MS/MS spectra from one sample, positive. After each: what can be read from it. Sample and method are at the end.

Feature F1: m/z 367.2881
{69.0711, 16}|{88.0764, 22}|{95.0861, 26} [C7H11+]|{97.0626, 19}|{98.9858, 17}|{119.0861, 11} [C9H11+]|{251.1991, 21} [C16H27O2+]|{293.2124, 14} [C18H29O3+]|{303.2675, 22} [C21H35O+]|{322.1735, 12}|{331.2656, 42}|{332.2619, 9}|{349.2369, 16}|{349.2716, 100} [C22H37O3+]
-> Composition C22H39O4+; not identified further. Retention 3.1 min.
Candidates for C22H38O4 [M+H]+, with the chance of each: 3-(1-hydroxytetradecylidene)-6-propyloxane-2,4-dione, CCCCCCCCCCCCCC(O)=C1C(=O)CC(CCC)OC1=O, p=0.06; 13,14-dimethyl-12,15-dioxoicos-13-enoic acid, CCCCCC(=O)C(C)=C(C)C(=O)CCCCCCCCCCC(=O)O, p=0.05; none of these, p=0.89

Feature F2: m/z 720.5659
{101.1087, 12}|{184.0700, 25}|{313.2753, 19}|{512.7612, 5}|{576.5613, 5}|{578.5412, 2}|{579.5367, 100} [C37H71O4+]|{580.5380, 3}|{720.5664, 21}
-> Composition C39H79NO8P+; not identified further. Likely class: Glycerophospholipids. Retention 6.8 min.

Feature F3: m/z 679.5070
{100.1149, 3}|{133.0969, 6} [C5H13N2O2+]|{147.0630, 3} [C5H8N4Na+]|{202.0617, 18}|{227.0822, 8}|{227.1464, 13} [C8H20N4NaO2+]|{336.2269, 21}|{385.1790, 6}|{405.2143, 4}|{429.0899, 5}|{457.3008, 5}|{597.4030, 4}|{662.4815, 11}|{679.5017, 100} [precursor]
-> Best formula C35H68N4O7 as [M+Na]+; not identified further. Retention 5.5 min.

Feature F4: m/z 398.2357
{85.0273, 9} [C4H5O2+]|{91.0539, 9} [C7H7+]|{109.1022, 4}|{133.0843, 14}|{147.0807, 5} [C10H11O+]|{149.0229, 100} [C8H5O3+]|{150.0263, 14}|{159.0081, 6}|{240.1025, 4} [C15H14NO2+]|{241.1504, 4}|{268.0937, 11}|{296.1256, 10}|{381.3021, 6}|{398.2341, 10} [precursor]
-> Composition C24H32NO4+; not identified further. Likely class: Benzene and substituted derivatives. Retention 3.4 min.

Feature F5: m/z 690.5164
{87.0438, 11} [C4H7O2+]|{89.0599, 26}|{140.0623, 42}|{184.0732, 45} [C5H15NO4P+]|{199.2060, 10} [C13H27O+]|{323.1935, 14}|{367.2796, 13}|{482.2623, 11}|{511.1796, 11}|{522.2874, 24}|{543.3007, 7}|{583.3862, 12}|{637.0931, 9}|{690.5065, 100} [precursor]
-> Level 3: PC 29:1 | C37H72NO8P | [M+H]+. Sum composition; the individual chains are not resolved. Retention 4.0 min.

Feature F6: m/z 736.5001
{124.9979, 51}|{145.1010, 14} [C11H13+]|{147.0677, 18} [C9H9NO+•]|{175.1095, 13}|{184.0712, 48}|{188.9665, 19}|{227.0809, 13}|{269.1331, 8} [C21H17+]|{285.1693, 22} [C15H25O5+]|{305.1347, 16} [C10H26O8P+]|{433.2348, 7} [C21H38O7P+]|{595.4678, 21}|{651.0903, 10}|{736.4916, 100} [precursor]
-> PE 36:6, C41H70NO8P, [M+H]+; phosphatidylethanolamine by its class-specific fragments. Retention 5.2 min.

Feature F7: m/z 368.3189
{85.1003, 32} [C6H13+]|{91.0538, 100} [C7H7+]|{97.0297, 18}|{97.0664, 32}|{101.0559, 13}|{181.0982, 5}|{221.0820, 28}|{309.1714, 11}|{351.2897, 16} [C22H39O3+]
-> Composition C22H42NO3+; not identified further. Retention 4.6 min.

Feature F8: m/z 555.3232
{89.0615, 9}|{117.0556, 11}|{117.0908, 13} [C6H13O2+]|{126.0666, 6}|{168.0794, 9}|{211.2049, 5} [C14H27O+]|{233.0932, 6}|{275.2064, 6}|{289.1542, 100}|{290.1630, 15}|{301.2750, 8} [C18H37O3+]|{390.9188, 9}|{537.3599, 5}|{539.4139, 14}
-> Composition C24H54NaO8P2+; not identified further. Another ion of the same compound would help confirm this. Retention 3.1 min.

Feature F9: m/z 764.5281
{81.0684, 36}|{83.0861, 20} [C6H11+]|{100.1105, 8}|{102.0900, 16}|{102.1262, 18}|{514.2781, 15}|{540.8328, 6}|{583.3475, 5}|{623.5035, 100} [C41H67O4+]|{626.6740, 10}|{696.4502, 28} [C42H65O6P+•]
-> phosphatidylethanolamine; PE 38:6; C43H74NO8P; [M+H]+. Retention 12.2 min.

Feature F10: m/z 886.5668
{91.0560, 19}|{169.0999, 15} [C13H13+]|{285.2219, 13} [C20H29O+]|{288.1501, 20}|{329.2390, 18}|{356.2319, 11}|{385.1250, 43} [C14H26O10P+]|{385.2710, 100}|{387.2892, 85} [C25H39O3+]|{388.2961, 22} [C21H43NO3P+]|{467.3427, 30}|{504.3135, 28}|{556.7766, 16}|{710.4872, 12}
-> Composition C50H81NO10P+; not identified further. Likely class: Glycerophospholipids. Retention 5.3 min.

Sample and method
Mass spectrometer: 6560 Q-TOF LC/MS
Study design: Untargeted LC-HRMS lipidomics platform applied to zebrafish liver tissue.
Run type: pooled QC
Data set: Lipidomics of zebrafish liver tissues
Tags: lipidomics
